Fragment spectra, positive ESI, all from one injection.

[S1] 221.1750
85.0650 12 C5H9O+
87.0806 100 C5H11O+
103.0755 8 C5H11O2+
105.0700 3
117.0911 7 C6H13O2+
127.1119 5 C8H15O+ (loss of C3H10O3)
133.1013 3
145.1225 37 C8H17O2+ (loss of C3H8O2)
147.0806 3
161.0962 5
161.1328 4
175.1116 4
203.1645 3
221.1749 20 C11H25O4+ precursor
Best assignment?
Ion C11H25O4+, likely [M+H]+ of C11H24O4; structure open. Class: Organooxygen compounds. Confidence 0.99. RT = 314 s

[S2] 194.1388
80.0497 5 C5H6N+
87.0442 4 C4H7O2+
103.0391 100 C4H7O3+ (loss of C4H13NO)
108.0445 4
121.0496 18 C4H9O4+ (loss of C4H11N)
124.0217 11
131.1068 4
136.0758 4
148.0755 3
152.0277 5
166.0864 6
177.1123 10 C8H17O4+ (loss of NH3)
Identity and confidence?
Ion formula C8H20NO4+; adduct and structure open. Confidence 0.93. RT = 314 s

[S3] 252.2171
83.0858 5 C6H11+
89.0599 100 C4H9O2+
98.9845 4
101.0601 3
101.0963 13 C6H13O+
105.0701 3
107.0705 4 C4H11O3+
114.0664 6
117.0548 14 C5H9O3+
119.0856 5 C9H11+
124.0759 3
133.0861 42
145.1225 20
151.0968 48 C6H15O4+
164.1074 4
178.0863 7
192.1017 26
206.0809 5
206.1160 7
207.1595 96 C10H23O4+ (loss of C2H7N)
211.0615 4
211.0970 4
234.0768 4
234.1122 15
234.1524 5
252.2181 15 C12H30NO4+ precursor
What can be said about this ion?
Ion C12H30NO4+, likely [M+NH4]+ of C12H26O4; structure open. Class: Organooxygen compounds. Confidence 0.93. RT = 315 s

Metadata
Source given for the study: environmental samples
MS platform: Q Exactive
Material: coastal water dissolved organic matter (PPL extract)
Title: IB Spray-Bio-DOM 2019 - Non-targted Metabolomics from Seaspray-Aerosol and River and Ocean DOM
